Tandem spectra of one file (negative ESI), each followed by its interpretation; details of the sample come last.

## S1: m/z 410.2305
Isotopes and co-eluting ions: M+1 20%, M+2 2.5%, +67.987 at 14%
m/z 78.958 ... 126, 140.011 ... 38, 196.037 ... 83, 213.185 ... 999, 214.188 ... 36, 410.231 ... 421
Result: Main product ions: 213.185 C13H25O2-, 78.958 O3P-. lysophosphatidylethanolamine; LPE 13:0; C18H38NO7P; [M-H]-. Retention time: 480 s. Energy setting: 40.

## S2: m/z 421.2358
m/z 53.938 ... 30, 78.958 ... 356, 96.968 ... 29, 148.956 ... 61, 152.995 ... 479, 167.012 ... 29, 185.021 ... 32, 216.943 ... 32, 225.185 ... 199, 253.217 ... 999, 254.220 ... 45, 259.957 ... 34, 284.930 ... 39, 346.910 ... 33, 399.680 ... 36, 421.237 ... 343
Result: Main product ions: 253.217 C16H29O2-, 152.995 C3H6O5P-. C20H38O7P-; most likely C20H39O7P as [M-H]-. No structure assigned. Likely class: Glycerophospholipids. (p = 0.94). Retention time: 491 s. Energy setting: 40.
Chance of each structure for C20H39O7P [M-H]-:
CCCCCCC=CCCCCCCCC(=O)OCC(O)COP(=O)(O)OC (in silico) 0.17
CCCCCCC=CCCCCCCCC(=O)OC(CO)COP(=O)(O)OC (in silico) 0.04
other 0.79

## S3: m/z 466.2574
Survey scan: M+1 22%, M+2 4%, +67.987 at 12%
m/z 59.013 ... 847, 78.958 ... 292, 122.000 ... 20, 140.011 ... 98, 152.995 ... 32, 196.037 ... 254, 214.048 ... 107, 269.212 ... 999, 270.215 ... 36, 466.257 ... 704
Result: Fragment formulas: 269.212 C16H29O3-, 59.013 C2H3O2-. The ion is C21H41NO8P-. Likely class: Glycerophospholipids. (p = 0.98). Retention time: 473 s. Energy setting: 40.

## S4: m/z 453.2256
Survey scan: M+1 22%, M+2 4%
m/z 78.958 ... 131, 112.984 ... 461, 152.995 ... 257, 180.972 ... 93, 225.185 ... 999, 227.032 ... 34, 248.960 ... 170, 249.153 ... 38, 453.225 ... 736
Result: Fragment formulas: 225.185 C14H25O2-, 152.995 C3H6O5P-, 78.958 O3P-. Level 3: LPG 14:1 | C20H39O9P | [M-H]-. Retention time: 485 s. Energy setting: 40.

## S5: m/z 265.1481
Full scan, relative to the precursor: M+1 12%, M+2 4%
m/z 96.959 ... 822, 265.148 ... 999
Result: [M-H]- of C12H26O4S: Dodecyl sulfate, CCCCCCCCCCCCOS(=O)(=O)O, or an isomer much like it. (p = 0.91). Retention time: 484 s. Energy setting: 40.
Chance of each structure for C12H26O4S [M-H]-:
Dodecyl sulfate, CCCCCCCCCCCCOS(=O)(=O)O 0.91
other 0.09

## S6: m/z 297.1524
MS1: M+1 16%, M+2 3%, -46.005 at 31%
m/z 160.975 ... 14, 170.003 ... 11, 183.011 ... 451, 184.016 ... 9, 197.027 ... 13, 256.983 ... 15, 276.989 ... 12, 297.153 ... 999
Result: The ion is C16H25O3S-. (p = 1.00). Retention time: 485 s. Energy setting: 40.

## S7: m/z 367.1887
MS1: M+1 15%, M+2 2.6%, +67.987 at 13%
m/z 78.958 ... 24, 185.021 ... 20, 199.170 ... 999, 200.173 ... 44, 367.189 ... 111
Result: C16H32O7P-; most likely C16H33O7P as [M-H]-. No structure assigned. Likely class: Glycerophospholipids. (p = 0.97). Retention time: 470 s. Energy setting: 40.
Chance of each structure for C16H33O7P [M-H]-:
CCCCCCCCCCCC(=O)OCC(O)COP(=O)(O)OC (in silico) 0.14
(2-methoxy-3-phosphonooxypropyl) dodecanoate, CCCCCCCCCCCC(=O)OCC(COP(=O)(O)O)OC 0.08
CCCCCCCCCCCC(=O)OC(CO)COP(=O)(O)OC (in silico) 0.05
other 0.73

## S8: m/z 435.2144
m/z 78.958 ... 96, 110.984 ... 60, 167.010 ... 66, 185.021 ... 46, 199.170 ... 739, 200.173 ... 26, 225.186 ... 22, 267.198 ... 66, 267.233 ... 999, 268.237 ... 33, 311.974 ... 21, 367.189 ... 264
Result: The ion is C20H36O8P-. Another ion of the same compound would help confirm this. (p = 0.93). Retention time: 471 s. Energy setting: 40.

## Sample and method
Source: Edwardsiella tarda
MS platform: Agilent 6470A
Treatment: control (no arginine)
Time: 5 h
Strain: ATCC 15947
Medium: M9 minimal medium
Material: Bacterial cells
Run details: sample source: Wild-type
Project: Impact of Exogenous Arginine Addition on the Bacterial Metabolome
